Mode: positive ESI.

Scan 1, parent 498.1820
85.0286;20 C4H5O2+
97.0284;7 C5H5O2+
125.0233;26
127.0392;6 C6H7O3+
145.0498;9 C6H9O4+
157.0498;100 C7H9O4+
158.0534;7
223.0609;5 C11H11O5+
Annotation: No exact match. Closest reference: Orcinol gentiobioside, Cc1cc(O)cc(OC2OC(COC3OC(CO)C(O)C(O)C3O)C(O)C(O)C2O)c1 ([M+NH4]+ 466.1919), shifted by +31.9898 (+O2). (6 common, 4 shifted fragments) Ion C19H32NO14+, neutral C19H28O14. Treat the relationship as a lead only. Eluted at 25 s.

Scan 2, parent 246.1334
62.0604;10 C2H8NO+
70.0654;35 C4H8N+
72.0811;10 C4H10N+
73.0287;13 C3H5O2+
75.0443;27 C3H7O2+
84.0445;9 C4H6NO+
84.0810;8 C5H10N+
86.0965;17 C5H12N+
87.0442;8 C4H7O2+
102.0914;52 C5H12NO+
106.0863;7 C4H12NO2+
107.0491;9 C7H7O+
112.0758;46 C6H10NO+
118.0865;15 C5H12NO2+
123.1166;7 C9H15+
125.0599;35 C7H9O2+
130.0863;13 C6H12NO2+
131.0578;10
146.1176;14 C7H16NO2+
152.0470;20 C8H8O3+•
153.0548;100 C8H9O3+ (C3H11NO2 lost)
154.0581;9
167.0704;11 C9H11O3+ (C2H9NO2 lost)
169.0497;19 C8H9O4+ (C3H11NO lost)
170.0570;8
174.9913;8
181.0495;13
182.1173;10 C10H16NO2+ (CH2O2 + H2O lost)
183.1130;7
187.1076;9
200.1281;46 C10H18NO3+ (CH2O2 lost)
213.0757;28
217.0388;8
228.1228;23 C11H18NO4+ (H2O lost)
229.1205;10
246.1328;20 precursor
Annotation: Likely formula C11H19NO5 ([M+H]+, ion C11H20NO5+). Likely class: Carboxylic acids and derivatives. Estimated probability 0.96. Eluted at 23 s.

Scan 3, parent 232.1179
56.9653;27
69.0338;21 C4H5O+
70.0654;53 C4H8N+
72.0811;68 C4H10N+
74.0603;26 C3H8NO+
84.0446;58 C4H6NO+
84.0809;23 C5H10N+
85.0283;33 C4H5O2+
86.0601;22 C4H8NO+
86.0965;80 C5H12N+
87.0442;56 C4H7O2+
88.0394;23 C3H6NO2+
97.0283;28 C5H5O2+
100.0756;28 C5H10NO+
102.0549;23 C4H8NO2+
112.0754;20 C6H10NO+
113.9639;59
116.0707;24 C5H10NO2+
118.0861;27 C5H12NO2+
120.0656;55 C4H10NO3+
127.0388;20 C6H7O3+
128.0705;20 C6H10NO2+
130.0498;20 C5H8NO3+
130.0863;21 C6H12NO2+
131.9743;25
152.0706;23 C8H10NO2+ (C2H8O3 lost)
168.1018;20 C9H14NO2+ (CH2O2 + H2O lost)
186.1129;94 C9H16NO3+ (CH2O2 lost)
187.1082;20
195.0842;22
200.1280;42
204.0176;21
214.0707;22
214.1080;50 C10H16NO4+ (H2O lost)
214.1439;76
232.1180;100 precursor
Annotation: Likely formula C10H17NO5 ([M+H]+, ion C10H18NO5+). Likely class: Carboxylic acids and derivatives. Estimated probability 0.97. Eluted at 21 s.
Candidates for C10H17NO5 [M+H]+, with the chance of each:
- 6% CC(C)C(NC(=O)CCCC(=O)O)C(=O)O
- 4% aminoadipic-acid-C4:0, CCCC(=O)NC(CCCC(=O)O)C(=O)O
- 90% other

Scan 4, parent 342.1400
57.0341;9 C3H5O+
61.0289;8 C2H5O2+
69.0339;29 C4H5O+
73.0287;21 C3H5O2+
75.0444;8 C3H7O2+
81.0337;8 C5H5O+
83.0494;3
85.0286;100 C4H5O2+
87.0441;3
91.0389;4 C3H7O3+
95.0492;3
97.0286;84 C5H5O2+
99.0442;9 C5H7O2+
103.0391;10 C4H7O3+
105.0336;49 C7H5O+
109.0282;4 C6H5O2+
113.0597;10 C6H9O2+
115.0392;74 C5H7O3+
116.0426;4
118.0863;3
127.0391;58 C6H7O3+
129.0549;4 C6H9O3+
133.0498;13 C5H9O4+
145.0497;58 C6H9O4+
157.0498;27 C7H9O4+
159.0654;21 C7H11O4+
162.0759;3
163.0607;14 C6H11O5+
163.0755;74 C10H11O2+
164.0564;3
175.0605;47 C7H11O5+
202.9880;15
210.0627;13
210.0846;13
211.0609;3
271.0805;4
Annotation: Likely formula C12H20O10 ([M+NH4]+, ion C12H24NO10+). Estimated probability 0.97. Eluted at 20 s.

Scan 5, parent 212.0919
70.0654;10 C4H8N+
87.0442;69 C4H7O2+
88.0474;3
105.0335;3
112.0870;8
126.0551;100 C6H8NO2+ (C4H6O2 lost)
127.0586;7
149.0598;6 C9H9O2+ (CH5NO2 lost)
153.0547;3
167.0703;3
212.0919;62 precursor
Annotation: Ion formula C10H14NO4+; adduct and structure open. Likely class: Pyridines and derivatives. Estimated probability 0.99. Eluted at 25 s.
Candidates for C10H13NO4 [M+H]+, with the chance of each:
- 27% 4-(3-hydroxy-2-methyl-4-oxo-1-pyridinyl)butanoic acid, Cc1c(O)c(=O)ccn1CCCC(=O)O
- 73% other

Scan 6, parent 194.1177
56.9653;2
58.0656;9 C3H8N+
59.0496;4 C3H7O+
71.0494;1
87.0442;17 C4H7O2+
89.0598;3
99.0442;2 C5H7O2+ (C6H9N lost)
107.0491;3 C7H7O+ (C4H9NO lost)
107.0855;3 C8H11+ (C3H5NO2 lost)
108.0808;27 C7H10N+ (C4H6O2 lost)
109.0844;2
135.0441;37 C8H7O2+ (C3H9N lost)
135.0806;2 C9H11O+ (C2H5NO lost)
136.0473;3
138.0660;2
149.0593;1
149.0962;2 C10H13O+ (CH3NO lost)
158.0889;1
170.9963;1
173.0122;2
176.0700;1
176.1069;2 C11H14NO+ (H2O lost)
177.1023;3
189.0076;1
191.0221;1
194.1177;100 precursor
Annotation: Ion formula C11H16NO2+; adduct and structure open. Estimated probability 0.96. Eluted at 26 s.

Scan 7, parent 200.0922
56.9653;5
70.0655;28 C4H8N+
74.0967;8
83.0495;6 C5H7O+
83.0605;39
84.0447;6 C4H6NO+
85.0284;7 C4H5O2+
86.0602;16 C4H8NO+
87.0443;7 C4H7O2+
93.0700;5 C7H9+
95.0491;11 C6H7O+
95.0857;6 C7H11+
96.0445;11 C5H6NO+
97.0285;12 C5H5O2+
97.0650;6 C6H9O+
98.0602;10 C5H8NO+
99.0442;5 C5H7O2+
111.0441;8 C6H7O2+ (C3H7NO2 lost)
112.0758;6 C6H10NO+ (C3H4O3 lost)
112.0869;11
121.0649;7 C8H9O+ (CH5NO3 lost)
123.0807;7
126.0549;16 C6H8NO2+ (C3H6O2 lost)
126.0913;7 C7H12NO+ (C2H2O3 lost)
127.0584;7
137.0600;9 C8H9O2+ (CH5NO2 lost)
140.0706;12 C7H10NO2+ (C2H4O2 lost)
141.0549;8 C7H9O3+ (C2H5NO lost)
154.0864;9 C8H12NO2+ (CH2O2 lost)
168.0657;100 C8H10NO3+ (CH4O lost)
169.0691;12
173.0130;7
181.0982;10
182.0813;14 C9H12NO3+ (H2O lost)
191.0234;6
200.0924;86 precursor
Annotation: Ion formula C9H14NO4+; adduct and structure open. Estimated probability 0.99. Eluted at 24 s.

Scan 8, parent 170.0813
55.0548;5 C4H7+
56.9653;7
69.0339;4 C4H5O+
69.0451;7
70.0654;7 C4H8N+
72.0448;7 C3H6NO+ (C5H6O2 lost)
79.0545;4 C6H7+ (C2H5NO3 lost)
81.0337;4 C5H5O+ (C3H7NO2 lost)
81.0701;6 C6H9+ (C2H3NO3 lost)
83.0494;5 C5H7O+ (C3H5NO2 lost)
83.0605;6
83.0857;5 C6H11+ (C2HNO3 lost)
84.0443;4 C4H6NO+ (C4H6O2 lost)
89.0710;12
95.0493;8 C6H7O+ (C2H5NO2 lost)
95.0605;5
95.0856;4 C7H11+ (CHNO3 lost)
109.0285;11 C6H5O2+ (C2H7NO lost)
109.0648;10 C7H9O+ (CH3NO2 lost)
110.0603;4 C6H8NO+ (C2H4O2 lost)
111.0441;10 C6H7O2+ (C2H5NO lost)
123.0804;4
124.0396;6 C6H6NO2+ (C2H6O lost)
124.0756;4 C7H10NO+ (CH2O2 lost)
125.0598;7 C7H9O2+ (CH3NO lost)
126.0550;19 C6H8NO2+ (C2H4O lost)
138.0550;5 C7H8NO2+ (CH4O lost)
139.0396;5 C7H7O3+ (CH5N lost)
141.0546;14 C7H9O3+ (CH3N lost)
142.0496;7 C6H8NO3+ (C2H4 lost)
146.9940;9
151.0866;5
152.0706;9 C8H10NO2+ (H2O lost)
153.0542;5 C8H9O3+ (NH3 lost)
155.0576;9 C7H9NO3+•
170.0813;100 precursor
Annotation: Ion formula C8H12NO3+; adduct and structure open. Estimated probability 0.99. Eluted at 22 s.
Candidates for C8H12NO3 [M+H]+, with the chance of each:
- 10% 1-(2-hydroxyethyl)-2-methylpyridin-1-ium-3,4-diol, Cc1c(O)c(O)cc[n+]1CCO
- 90% other

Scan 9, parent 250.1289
57.0340;6 C3H5O+
59.0496;21 C3H7O+
69.0341;3
70.0655;7 C4H8N+
71.0496;3
72.0811;21 C4H10N+
73.0288;3
81.0701;3
84.0809;10 C5H10N+
85.0285;10 C4H5O2+
87.0442;11 C4H7O2+
97.0284;6 C5H5O2+
99.0440;5 C5H7O2+
112.0373;3
114.0916;8 C6H12NO+
115.0757;6 C6H11O2+
118.0861;11 C5H12NO2+
127.0391;3
130.0863;10 C6H12NO2+
131.0016;3
131.0580;9
149.0126;10
150.0913;3
163.0283;5
168.1023;16 C9H14NO2+ (CH6O4 lost)
174.9919;8
186.0225;11
186.1126;100 C9H16NO3+ (CH2O2 + H2O lost)
187.1158;11
189.9565;3
196.0976;3
204.1232;24 C9H18NO4+ (CH2O2 lost)
214.1075;35 C10H16NO4+ (2 H2O lost)
232.1182;100 C10H18NO5+ (H2O lost)
233.1207;10
250.1288;5 precursor
Annotation: Likely formula C10H19NO6 ([M+H]+, ion C10H20NO6+). Likely class: Carboxylic acids and derivatives. Estimated probability 0.96. Eluted at 21 s.
Candidates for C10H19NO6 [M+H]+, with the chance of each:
- 14% CC(C)C(NCC1(O)OCC(O)C1O)C(=O)O (in silico)
- 13% CC(C)C(NCC(=O)C(O)C(O)CO)C(=O)O
- 4% O=C(O)CCCCNCC1(O)OCC(O)C1O
- 69% other

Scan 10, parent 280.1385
69.0338;16 C4H5O+
70.0654;20 C4H8N+
71.0495;5 C4H7O+
72.0811;21 C4H10N+
73.0288;8 C3H5O2+
81.0337;8 C5H5O+
83.0494;8 C5H7O+
84.0809;9 C5H10N+
85.0288;19 C4H5O2+
87.0442;10 C4H7O2+
97.0285;16 C5H5O2+
99.0441;14 C5H7O2+
112.0869;12
118.0863;89 C5H12NO2+
119.0897;5
127.0388;18 C6H7O3+
130.0863;16 C6H12NO2+
144.1132;5
145.0500;5 C6H9O4+
149.0236;18 C8H5O3+
150.0920;4 C9H12NO+
162.1241;31
163.0279;7
174.9691;8
178.9992;20
186.9693;9
191.0228;4
196.0967;10 C10H14NO3+ (CH8O4 lost)
198.1128;10 C10H16NO3+ (CH6O4 lost)
216.1236;49 C10H18NO4+ (CH2O2 + H2O lost)
219.0571;18
234.1342;11 C10H20NO5+ (CH2O2 lost)
234.9900;4
244.1178;58 C11H18NO5+ (2 H2O lost)
262.1287;100 C11H20NO6+ (H2O lost)
263.1314;17
Annotation: Likely formula C11H21NO7 ([M+H]+, ion C11H22NO7+). Likely class: Carboxylic acids and derivatives. Estimated probability 0.95. Eluted at 20 s.
Candidates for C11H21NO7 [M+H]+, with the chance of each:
- 15% N-(1-Deoxy-1-fructosyl)valine, CC(C)C(NCC1(O)OC(CO)C(O)C1O)C(=O)O
- 8% CC(C)C(NCC(=O)C(O)C(O)C(O)CO)C(=O)O
- 7% N-(1-deoxy-fructopyranos-1-yl)-valine betaine, CC(C)C(NCC1(O)OCC(O)C(O)C1O)C(=O)O
- 70% other

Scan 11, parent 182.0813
87.0442;54
88.0475;3
91.0543;7 C7H7+ (C2H5NO3 lost)
95.0492;4 C6H7O+ (C3H5NO2 lost)
96.0444;58
97.0477;3
113.9638;13
116.9662;2
119.0493;23 C8H7O+ (CH5NO2 lost)
121.0760;3
123.0441;39 C7H7O2+ (C2H5NO lost)
124.0474;3
130.9820;3
131.9743;5
136.0758;100 C8H10NO+ (CH2O2 lost)
137.0794;10
141.9588;2
144.9975;2
147.0442;19 C9H7O2+ (H2O + NH3 lost)
148.0473;2
159.0132;19
159.9695;3
163.0867;6
164.0706;2
165.0548;42 C9H9O3+ (NH3 lost)
166.0582;5
182.0813;41 precursor
Annotation: Tentative: Tyrosine (C9H11NO3, [M+H]+), NC(Cc1ccc(O)cc1)C(=O)O, or a close isomer. Class: Organic acids and derivatives / Carboxylic acids and derivatives. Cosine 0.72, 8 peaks. Eluted at 20 s.

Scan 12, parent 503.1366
127.0812;4
140.0681;5
177.0159;25 C7H6NaO4+
178.0236;7
179.0315;4 C7H8NaO4+
185.0424;4 C6H10NaO5+
201.1346;3
311.3427;4
340.0772;14 C13H17NaO9+•
341.0846;89 C13H18NaO9+
342.0887;6
372.0669;4
503.1357;100 precursor
Annotation: Likely formula C19H28O14 ([M+Na]+, ion C19H28NaO14+). Likely class: Organooxygen compounds. Estimated probability 0.98. Eluted at 24 s.
Candidates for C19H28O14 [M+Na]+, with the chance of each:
- 11% COc1cc(O)cc(OC2OC(CO)C(O)C(O)C2O)c1OC1OC(CO)C(O)C(O)C1O (in silico)
- 4% COc1c(OC2OC(CO)C(O)C(O)C2O)ccc(OC2OC(CO)C(O)C(O)C2O)c1O (in silico)
- 4% COc1cc(OC2OC(CO)C(O)C(O)C2O)cc(O)c1OC1OC(CO)C(O)C(O)C1O (in silico)
- 81% other

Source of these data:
Sample origin: Homo sapiens
MS platform: Q Exactive
Study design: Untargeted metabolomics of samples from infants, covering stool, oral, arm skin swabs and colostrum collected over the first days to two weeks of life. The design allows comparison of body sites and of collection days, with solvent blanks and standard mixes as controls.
Sample metadata: time: day 8; material: arm skin swab; extract: ethanol-water (9:1); method: C18 reverse phase, positive ESI, Q Exactive
